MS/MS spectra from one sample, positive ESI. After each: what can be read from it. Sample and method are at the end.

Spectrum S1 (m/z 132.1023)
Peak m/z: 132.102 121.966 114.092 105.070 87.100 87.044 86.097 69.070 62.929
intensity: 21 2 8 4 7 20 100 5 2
annotation: [C6H14NO2+ (precursor)] - [C6H12NO+ (loss of H2O)] - - [C4H7O2+ (loss of C2H7N)] [C5H12N+ (loss of CH2O2)] [C5H9+ (loss of CH5NO2)] -
Assignment: The ion is C6H14NO2+. Elutes at 2.7 min.

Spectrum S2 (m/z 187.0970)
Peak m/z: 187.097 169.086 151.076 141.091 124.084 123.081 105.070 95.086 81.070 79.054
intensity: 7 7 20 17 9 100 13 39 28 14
annotation: [C9H15O4+ (precursor)] [C9H13O3+ (loss of H2O)] [C9H11O2+ (loss of 2 H2O)] [C8H13O2+ (loss of CH2O2)] - [C8H11O+ (loss of CH2O2 + H2O)] [C8H9+ (loss of CH6O4)] [C7H11+ (loss of C2H4O4)] [C6H9+] [C6H7+]
Assignment: The ion is C9H15O4+. May be an in-source fragment. Elutes at 2.5 min.

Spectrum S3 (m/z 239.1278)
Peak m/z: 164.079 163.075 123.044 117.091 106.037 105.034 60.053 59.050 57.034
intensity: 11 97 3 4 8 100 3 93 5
annotation: - [C10H11O2+ (loss of C3H8O2)] - - - [C7H5O+] - [C3H7O+] [C3H5O+]
Assignment: Ion C13H19O4+, likely [M+H]+ of C13H18O4; structure open. Elutes at 4.0 min.
Possible structures for C13H18O4 [M+H]+ (probability): 1-(1-hydroxypropan-2-yloxy)propan-2-yl benzoate, CC(CO)OCC(C)OC(=O)c1ccccc1, p=5%; 3-(3-hydroxypropoxy)propyl benzoate, O=C(OCCCOCCCO)c1ccccc1, p=4%; 1-(2-hydroxypropoxy)propan-2-yl benzoate, CC(O)COCC(C)OC(=O)c1ccccc1, p=3%; not listed, p=88%

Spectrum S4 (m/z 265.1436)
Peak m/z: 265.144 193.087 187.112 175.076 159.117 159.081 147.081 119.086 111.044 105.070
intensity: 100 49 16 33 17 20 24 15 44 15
annotation: [C15H21O4+ (precursor)] [C11H13O3+ (loss of C4H8O)] [C13H15O+ (loss of C2H6O3)] [C11H11O2+ (loss of C4H10O2)] [C12H15+] [C11H11O+] [C10H11O+] [C9H11+] [C6H7O2+] [C8H9+]
Assignment: The ion is C15H21O4+. Elutes at 2.5 min.

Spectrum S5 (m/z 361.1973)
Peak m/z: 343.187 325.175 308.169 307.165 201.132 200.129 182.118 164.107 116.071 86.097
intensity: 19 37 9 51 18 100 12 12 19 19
annotation: [C16H27N2O6+ (loss of H2O)] [C16H25N2O5+ (loss of 2 H2O)] - [C16H23N2O4+ (loss of 3 H2O)] - [C10H18NO3+] [C10H16NO2+] [C10H14NO+] [C5H10NO2+] [C5H12N+]
Assignment: Ion C16H29N2O7+, likely [M+H]+ of C16H28N2O7; structure open. Likely class: Carboxylic acids and derivatives. Elutes at 1.8 min.

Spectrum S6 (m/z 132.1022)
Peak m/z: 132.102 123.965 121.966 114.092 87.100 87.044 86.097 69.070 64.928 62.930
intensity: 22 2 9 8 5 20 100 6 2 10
annotation: [C6H14NO2+ (precursor)] - - [C6H12NO+ (loss of H2O)] - [C4H7O2+ (loss of C2H7N)] [C5H12N+ (loss of CH2O2)] [C5H9+ (loss of CH5NO2)] - -
Assignment: Ion C6H14NO2+, likely [M+H]+ of C6H13NO2; structure open. Likely class: Carboxylic acids and derivatives. Elutes at 4.2 min.
Possible structures for C6H13NO2 [M+H]+ (probability): Leucine, CC(C)CC(N)C(=O)O, p=33%; Isoleucine, CCC(C)C(N)C(=O)O, p=13%; not listed, p=54%

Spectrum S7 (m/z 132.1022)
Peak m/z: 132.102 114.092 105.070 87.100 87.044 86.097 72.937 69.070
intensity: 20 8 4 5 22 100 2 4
annotation: [C6H14NO2+ (precursor)] [C6H12NO+ (loss of H2O)] - - [C4H7O2+ (loss of C2H7N)] [C5H12N+ (loss of CH2O2)] - [C5H9+ (loss of CH5NO2)]
Assignment: The ion is C6H14NO2+. Elutes at 2.3 min.

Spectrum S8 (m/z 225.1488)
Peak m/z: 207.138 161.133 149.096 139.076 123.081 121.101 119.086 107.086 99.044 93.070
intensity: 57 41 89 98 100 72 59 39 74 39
annotation: [C13H19O2+ (loss of H2O)] [C12H17+ (loss of CH2O2 + H2O)] [C10H13O+ (loss of C3H8O2)] [C8H11O2+ (loss of C5H10O)] [C8H11O+] [C9H13+] [C9H11+] [C8H11+] [C5H7O2+] [C7H9+]
Assignment: The ion is C13H21O3+. Elutes at 2.5 min.

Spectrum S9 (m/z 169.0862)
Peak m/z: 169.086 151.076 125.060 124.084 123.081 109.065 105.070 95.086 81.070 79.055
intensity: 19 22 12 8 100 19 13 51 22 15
annotation: [C9H13O3+ (precursor)] [C9H11O2+ (loss of H2O)] [C7H9O2+ (loss of C2H4O)] - [C8H11O+ (loss of CH2O2)] [C7H9O+ (loss of C2H4O2)] [C8H9+ (loss of CH2O2 + H2O)] [C7H11+ (loss of C2H2O3)] [C6H9+ (loss of C3H4O3)] [C6H7+ (loss of C3H6O3)]
Assignment: Level 3: related to the [M+H]+ ion of Terrein, CCCC1CC(=O)C(=O)C1=O, with +CH2 (+14.0157 Da). Ion C9H13O3+, neutral C9H12O3. Treat the relationship as a lead only. Elutes at 1.8 min.

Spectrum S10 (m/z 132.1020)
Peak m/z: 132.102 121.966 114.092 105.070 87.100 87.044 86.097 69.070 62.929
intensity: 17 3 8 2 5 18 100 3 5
annotation: [C6H14NO2+ (precursor)] - [C6H12NO+ (loss of H2O)] - - [C4H7O2+ (loss of C2H7N)] [C5H12N+ (loss of CH2O2)] - -
Assignment: Ion C6H14NO2+, likely [M+H]+ of C6H13NO2; structure open. Likely class: Carboxylic acids and derivatives. Elutes at 3.5 min.
Possible structures for C6H13NO2 [M+H]+ (probability): 2-(propylamino)propanoic acid, CCCNC(C)C(=O)O, p=5%; Leucine, CC(C)CC(N)C(=O)O, p=5%; not listed, p=90%

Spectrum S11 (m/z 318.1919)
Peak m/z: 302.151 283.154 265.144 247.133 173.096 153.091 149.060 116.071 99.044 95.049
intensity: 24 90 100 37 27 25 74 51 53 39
annotation: - [C15H23O5+ (loss of H2O + NH3)] [C15H21O4+ (loss of 2 H2O + NH3)] [C15H19O3+ (loss of H9NO3)] [C12H13O+] [C9H13O2+] [C9H9O2+] - [C5H7O2+] [C6H7O+]
Assignment: The ion is C15H28NO6+. Elutes at 2.5 min.

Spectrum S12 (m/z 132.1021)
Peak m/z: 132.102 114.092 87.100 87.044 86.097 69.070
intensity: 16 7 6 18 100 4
annotation: [C6H14NO2+ (precursor)] [C6H12NO+ (loss of H2O)] - [C4H7O2+ (loss of C2H7N)] [C5H12N+ (loss of CH2O2)] [C5H9+ (loss of CH5NO2)]
Assignment: Ion C6H14NO2+, likely [M+H]+ of C6H13NO2; structure open. Likely class: Carboxylic acids and derivatives. Elutes at 3.9 min.
Possible structures for C6H13NO2 [M+H]+ (probability): 2-(propylamino)propanoic acid, CCCNC(C)C(=O)O, p=5%; Leucine, CC(C)CC(N)C(=O)O, p=5%; not listed, p=90%

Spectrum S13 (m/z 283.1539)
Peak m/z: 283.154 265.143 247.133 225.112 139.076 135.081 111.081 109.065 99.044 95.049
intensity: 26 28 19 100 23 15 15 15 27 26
annotation: [C15H23O5+ (precursor)] [C15H21O4+ (loss of H2O)] [C15H19O3+ (loss of 2 H2O)] [C12H17O4+ (loss of C3H6O)] [C8H11O2+] [C9H11O+] [C7H11O+] [C7H9O+] [C5H7O2+] [C6H7O+]
Assignment: The ion is C15H23O5+. This ion alone may not settle the call. Elutes at 2.7 min.

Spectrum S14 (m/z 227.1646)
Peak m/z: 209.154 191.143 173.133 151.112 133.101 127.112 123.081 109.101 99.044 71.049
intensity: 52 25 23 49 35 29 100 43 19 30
annotation: [C13H21O2+ (loss of H2O)] [C13H19O+ (loss of 2 H2O)] [C13H17+ (loss of 3 H2O)] [C10H15O+ (loss of C3H8O2)] [C10H13+ (loss of C3H10O3)] [C8H15O+] [C8H11O+] [C8H13+] [C5H7O2+] [C4H7O+]
Assignment: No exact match. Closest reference: 7-methylidene-10-oxo-4-propan-2-ylundec-5-enoic acid, C=C(C=CC(CCC(=O)O)C(C)C)CCC(C)=O ([M+H]+ 253.1798), shifted by -26.0157 (-C2H2). That gives C13H22O3 ([M+H]+). Treat the relationship as a lead only. Elutes at 2.6 min.

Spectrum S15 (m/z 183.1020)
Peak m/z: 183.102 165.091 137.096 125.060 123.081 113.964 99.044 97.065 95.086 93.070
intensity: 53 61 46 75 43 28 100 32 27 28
annotation: [C10H15O3+ (precursor)] [C10H13O2+ (loss of H2O)] [C9H13O+ (loss of CH2O2)] [C7H9O2+ (loss of C3H6O)] [C8H11O+ (loss of C2H4O2)] - [C5H7O2+ (loss of C5H8O)] [C6H9O+ (loss of C4H6O2)] [C7H11+ (loss of C3H4O3)] [C7H9+ (loss of C3H6O3)]
Assignment: The ion is C10H15O3+. Elutes at 1.9 min.

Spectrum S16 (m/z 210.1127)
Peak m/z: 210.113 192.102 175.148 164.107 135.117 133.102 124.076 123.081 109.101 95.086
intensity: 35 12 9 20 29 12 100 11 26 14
annotation: [C11H16NO3+ (precursor)] [C11H14NO2+ (loss of H2O)] - [C10H14NO+ (loss of CH2O2)] [C10H15+ (loss of CHNO3)] [C10H13+ (loss of CH3NO3)] [C7H10NO+ (loss of C4H6O2)] [C8H11O+ (loss of C3H5NO2)] [C8H13+] [C7H11+]
Assignment: The ion is C11H16NO3+. Elutes at 3.0 min.

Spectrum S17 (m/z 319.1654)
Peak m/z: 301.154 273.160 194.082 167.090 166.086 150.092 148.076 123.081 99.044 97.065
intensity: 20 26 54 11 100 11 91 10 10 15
annotation: - [C16H21N2O2+ (loss of CH2O2)] [C10H12NO3+] - [C9H12NO2+] [C9H12NO+] [C9H10NO+] [C8H11O+] [C5H7O2+] [C6H9O+]
Assignment: Ion C17H23N2O4+, likely [M+H]+ of C17H22N2O4; structure open. Elutes at 3.4 min.

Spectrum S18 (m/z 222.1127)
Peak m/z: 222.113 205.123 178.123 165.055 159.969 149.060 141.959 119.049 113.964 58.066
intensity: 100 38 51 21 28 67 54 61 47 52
annotation: [C12H16NO3+ (precursor)] - [C11H16NO+ (loss of CO2)] [C9H9O3+ (loss of C3H7N)] - [C9H9O2+ (loss of C3H7NO)] - [C8H7O+] - [C3H8N+]
Assignment: The ion is C12H16NO3+. Elutes at 3.6 min.

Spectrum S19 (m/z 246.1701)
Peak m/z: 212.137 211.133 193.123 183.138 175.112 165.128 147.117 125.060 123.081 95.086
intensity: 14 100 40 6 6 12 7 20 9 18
annotation: - [C12H19O3+ (loss of H2O + NH3)] [C12H17O2+ (loss of 2 H2O + NH3)] [C11H19O2+ (loss of CH5NO2)] [C12H15O+ (loss of H9NO3)] [C11H17O+ (loss of CH7NO3)] [C11H15+ (loss of CH9NO4)] [C7H9O2+] [C8H11O+] [C7H11+]
Assignment: Ion C12H24NO4+, likely [M+NH4]+ of C12H20O4; structure open. Elutes at 2.8 min.

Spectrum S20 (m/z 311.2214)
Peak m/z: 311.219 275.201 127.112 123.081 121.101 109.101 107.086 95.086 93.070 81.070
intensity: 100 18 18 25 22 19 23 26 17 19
annotation: [C18H31O4+ (precursor)] [C18H27O2+ (loss of 2 H2O)] - [C8H11O+] [C9H13+] [C8H13+] [C8H11+] [C7H11+] [C7H9+] [C6H9+]
Assignment: Level 3: C18H32O5 | [M+H-H2O]+ | FA 18:2;O3 or isomer. Only the carbons, unsaturation and extra oxygens of the chain are known. Belongs to fatty acid. Elutes at 4.1 min.

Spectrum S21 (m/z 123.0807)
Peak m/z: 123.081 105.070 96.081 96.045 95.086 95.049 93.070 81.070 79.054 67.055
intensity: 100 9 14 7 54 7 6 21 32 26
annotation: [C8H11O+ (precursor)] [C8H9+ (loss of H2O)] - - [C7H11+ (loss of CO)] [C6H7O+ (loss of C2H4)] [C7H9+ (loss of CH2O)] [C6H9+ (loss of C2H2O)] [C6H7+ (loss of C2H4O)] [C5H7+ (loss of C3H4O)]
Assignment: The ion is C8H11O+. Elutes at 2.3 min.

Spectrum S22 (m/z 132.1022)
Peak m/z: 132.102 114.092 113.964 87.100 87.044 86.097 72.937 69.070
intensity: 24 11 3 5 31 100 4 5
annotation: [C6H14NO2+ (precursor)] [C6H12NO+ (loss of H2O)] - - [C4H7O2+ (loss of C2H7N)] [C5H12N+ (loss of CH2O2)] - [C5H9+ (loss of CH5NO2)]
Assignment: Ion C6H14NO2+, likely [M+H]+ of C6H13NO2; structure open. Likely class: Carboxylic acids and derivatives. Elutes at 1.9 min.
Possible structures for C6H13NO2 [M+H]+ (probability): Leucine, CC(C)CC(N)C(=O)O, p=11%; Isoleucine, CCC(C)C(N)C(=O)O, p=4%; not listed, p=85%

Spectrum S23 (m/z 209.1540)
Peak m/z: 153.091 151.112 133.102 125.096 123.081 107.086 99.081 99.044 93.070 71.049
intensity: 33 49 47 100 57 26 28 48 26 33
annotation: [C9H13O2+ (loss of C4H8)] [C10H15O+ (loss of C3H6O)] [C10H13+ (loss of C3H8O2)] [C8H13O+ (loss of C5H8O)] [C8H11O+ (loss of C5H10O)] [C8H11+] [C6H11O+] [C5H7O2+] [C7H9+] [C4H7O+]
Assignment: The ion is C13H21O2+. Elutes at 2.6 min.

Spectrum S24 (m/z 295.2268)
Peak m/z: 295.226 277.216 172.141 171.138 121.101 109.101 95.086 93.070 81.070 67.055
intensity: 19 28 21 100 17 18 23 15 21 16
annotation: [C18H31O3+ (precursor)] [C18H29O2+ (loss of H2O)] - [C10H19O2+] [C9H13+] [C8H13+] [C7H11+] [C7H9+] [C6H9+] [C5H7+]
Assignment: The ion is C18H31O3+. Elutes at 4.1 min.

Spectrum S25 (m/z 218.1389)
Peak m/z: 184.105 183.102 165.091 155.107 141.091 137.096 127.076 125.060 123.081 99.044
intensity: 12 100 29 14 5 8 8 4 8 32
annotation: - [C10H15O3+ (loss of H2O + NH3)] [C10H13O2+ (loss of 2 H2O + NH3)] [C9H15O2+ (loss of CH5NO2)] [C8H13O2+ (loss of C2H7NO2)] [C9H13O+ (loss of CH7NO3)] [C7H11O2+ (loss of C3H9NO2)] [C7H9O2+ (loss of C3H11NO2)] [C8H11O+ (loss of C2H9NO3)] [C5H7O2+]
Assignment: Ion C10H20NO4+, likely [M+NH4]+ of C10H16O4; structure open. Elutes at 1.9 min.
Possible structures for C10H16O4 [M+NH4]+ (probability): 6,9-dioxo-decanoic acid, CC(=O)CCC(=O)CCCCC(=O)O, p=18%; not listed, p=82%

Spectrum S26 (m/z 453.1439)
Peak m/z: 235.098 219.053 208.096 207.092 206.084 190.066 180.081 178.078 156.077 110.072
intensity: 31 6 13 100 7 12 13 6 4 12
annotation: [C14H11N4+] [C8H12ClN2O3+] - [C14H11N2+] - [C14H8N+] [C13H10N+] - [C6H10N3O2+] [C5H8N3+]
Assignment: The ion is C22H22ClN6O3+. Elutes at 3.5 min.

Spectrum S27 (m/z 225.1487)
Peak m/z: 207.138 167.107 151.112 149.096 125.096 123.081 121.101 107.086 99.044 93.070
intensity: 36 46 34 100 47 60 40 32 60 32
annotation: [C13H19O2+ (loss of H2O)] [C10H15O2+ (loss of C3H6O)] [C10H15O+ (loss of C3H6O2)] [C10H13O+ (loss of C3H8O2)] [C8H13O+] [C8H11O+] [C9H13+] [C8H11+] [C5H7O2+] [C7H9+]
Assignment: The ion is C13H21O3+. Elutes at 2.8 min.

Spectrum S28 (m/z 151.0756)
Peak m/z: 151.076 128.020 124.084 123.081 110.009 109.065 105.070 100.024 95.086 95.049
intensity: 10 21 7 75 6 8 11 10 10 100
annotation: [C9H11O2+ (precursor)] - - [C8H11O+ (loss of CO)] - [C7H9O+ (loss of C2H2O)] [C8H9+ (loss of CH2O2)] - [C7H11+ (loss of C2O2)] [C6H7O+ (loss of C3H4O)]
Assignment: The ion is C9H11O2+. Elutes at 2.3 min.

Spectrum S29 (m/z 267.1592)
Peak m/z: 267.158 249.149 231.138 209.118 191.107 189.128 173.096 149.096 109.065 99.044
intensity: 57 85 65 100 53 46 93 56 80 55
annotation: [C15H23O4+ (precursor)] [C15H21O3+ (loss of H2O)] [C15H19O2+ (loss of 2 H2O)] [C12H17O3+ (loss of C3H6O)] [C12H15O2+ (loss of C3H8O2)] [C13H17O+ (loss of C2H6O3)] [C12H13O+ (loss of C3H10O3)] [C10H13O+] [C7H9O+] [C5H7O2+]
Assignment: The ion is C15H23O4+. Elutes at 2.4 min.

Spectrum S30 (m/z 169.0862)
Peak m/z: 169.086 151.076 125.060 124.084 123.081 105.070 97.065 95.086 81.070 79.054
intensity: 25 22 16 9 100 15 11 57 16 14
annotation: [C9H13O3+ (precursor)] [C9H11O2+ (loss of H2O)] [C7H9O2+ (loss of C2H4O)] - [C8H11O+ (loss of CH2O2)] [C8H9+ (loss of CH2O2 + H2O)] [C6H9O+ (loss of C3H4O2)] [C7H11+ (loss of C2H2O3)] [C6H9+ (loss of C3H4O3)] [C6H7+ (loss of C3H6O3)]
Assignment: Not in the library, but it fragments like Terrein (CCCC1CC(=O)C(=O)C1=O) offset by +14.0157 = +CH2. So [M+H]+ of C9H12O3. Probably one more CH2 (methylated form or homolog); the site is not known. Treat the relationship as a lead only. Elutes at 2.3 min.

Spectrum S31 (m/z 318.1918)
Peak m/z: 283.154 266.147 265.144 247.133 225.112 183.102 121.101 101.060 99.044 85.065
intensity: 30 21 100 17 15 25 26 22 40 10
annotation: [C15H23O5+ (loss of H2O + NH3)] - [C15H21O4+ (loss of 2 H2O + NH3)] [C15H19O3+ (loss of H9NO3)] [C12H17O4+ (loss of C3H11NO2)] [C10H15O3+] [C9H13+] [C5H9O2+] [C5H7O2+] [C5H9O+]
Assignment: Ion C15H28NO6+, likely [M+NH4]+ of C15H24O6; structure open. Elutes at 2.8 min.

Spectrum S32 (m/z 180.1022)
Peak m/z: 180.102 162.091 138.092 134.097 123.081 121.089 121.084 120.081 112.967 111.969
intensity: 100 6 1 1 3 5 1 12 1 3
annotation: [C10H14NO2+ (precursor)] [C10H12NO+ (loss of H2O)] [C8H12NO+ (loss of C2H2O)] [C9H12N+ (loss of CH2O2)] [C8H11O+ (loss of C2H3NO)] [C8H11N+•] - [C8H10N+ (loss of C2H4O2)] - -
Assignment: The ion is C10H14NO2+. May be an in-source fragment. Elutes at 3.5 min.

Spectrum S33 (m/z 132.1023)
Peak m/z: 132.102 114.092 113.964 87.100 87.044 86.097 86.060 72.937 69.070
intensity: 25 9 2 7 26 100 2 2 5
annotation: [C6H14NO2+ (precursor)] [C6H12NO+ (loss of H2O)] - - [C4H7O2+ (loss of C2H7N)] [C5H12N+ (loss of CH2O2)] - - [C5H9+ (loss of CH5NO2)]
Assignment: Ion C6H14NO2+, likely [M+H]+ of C6H13NO2; structure open. Elutes at 2.1 min.
Possible structures for C6H13NO2 [M+H]+ (probability): Leucine, CC(C)CC(N)C(=O)O, p=11%; Isoleucine, CCC(C)C(N)C(=O)O, p=4%; not listed, p=85%

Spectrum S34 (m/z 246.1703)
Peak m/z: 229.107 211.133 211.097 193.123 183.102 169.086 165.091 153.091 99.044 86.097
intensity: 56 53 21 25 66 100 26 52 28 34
annotation: - [C12H19O3+ (loss of H2O + NH3)] - [C12H17O2+ (loss of 2 H2O + NH3)] [C10H15O3+ (loss of C2H9NO)] [C9H13O3+ (loss of C3H11NO)] [C10H13O2+ (loss of C2H11NO2)] [C9H13O2+ (loss of C3H11NO2)] [C5H7O2+] -
Assignment: The ion is C12H24NO4+. Elutes at 2.5 min.

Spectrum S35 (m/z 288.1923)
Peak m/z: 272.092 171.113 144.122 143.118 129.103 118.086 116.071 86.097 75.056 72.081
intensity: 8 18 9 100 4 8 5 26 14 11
annotation: - [C8H15N2O2+] - [C7H15N2O+] - [C5H12NO2+] [C5H10NO2+] [C5H12N+] [C2H7N2O+] [C4H10N+]
Assignment: Ion C13H26N3O4+, likely [M+H]+ of C13H25N3O4; structure open. Elutes at 2.0 min.
Possible structures for C13H25N3O4 [M+H]+ (probability): Gly-Ile-Val, CCC(C)C(NC(=O)CN)C(=O)NC(C(=O)O)C(C)C, p=23%; Gly-Leu-Val, CC(C)CC(NC(=O)CN)C(=O)NC(C(=O)O)C(C)C, p=7%; not listed, p=70%

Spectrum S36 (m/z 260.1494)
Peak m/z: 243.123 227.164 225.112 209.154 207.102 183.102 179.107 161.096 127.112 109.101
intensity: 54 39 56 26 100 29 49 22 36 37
annotation: [C12H19O5+ (loss of NH3)] - [C12H17O4+ (loss of H2O + NH3)] - [C12H15O3+ (loss of 2 H2O + NH3)] [C10H15O3+ (loss of C2H7NO2)] [C11H15O2+ (loss of CH7NO3)] [C11H13O+ (loss of CH9NO4)] [C8H15O+] [C8H13+]
Assignment: Ion C12H22NO5+, likely [M+NH4]+ of C12H18O5; structure open. Elutes at 2.8 min.

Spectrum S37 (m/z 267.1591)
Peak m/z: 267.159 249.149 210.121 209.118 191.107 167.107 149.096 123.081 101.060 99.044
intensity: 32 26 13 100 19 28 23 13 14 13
annotation: [C15H23O4+ (precursor)] [C15H21O3+ (loss of H2O)] - [C12H17O3+ (loss of C3H6O)] [C12H15O2+ (loss of C3H8O2)] [C10H15O2+] [C10H13O+] [C8H11O+] [C5H9O2+] [C5H7O2+]
Assignment: The ion is C15H23O4+. Elutes at 3.0 min.

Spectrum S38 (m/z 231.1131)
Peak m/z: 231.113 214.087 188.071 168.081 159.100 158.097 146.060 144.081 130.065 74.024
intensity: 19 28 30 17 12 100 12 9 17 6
annotation: [C13H15N2O2+ (precursor)] [C13H12NO2+ (loss of NH3)] [C11H10NO2+ (loss of C2H5N)] [C12H10N+ (loss of CH5NO2)] - [C11H12N+ (loss of C2H3NO2)] [C9H8NO+ (loss of C4H7NO)] [C10H10N+ (loss of C3H5NO2)] [C9H8N+ indolylmethyl (quinolinium)] [C2H4NO2+]
Assignment: [M+H]+ of Tetrahydroharman-3-carboxylic acid (C13H14N2O2); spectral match. CC1NC(C(=O)O)Cc2c1[nH]c1ccccc21. Elutes at 2.2 min.

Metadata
Organism: Homo sapiens
Mass spectrometer: Q Exactive
Study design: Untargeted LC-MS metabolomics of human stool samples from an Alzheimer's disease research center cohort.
Material: stool
Study: U19 Stanford ADRC Samples
MassIVE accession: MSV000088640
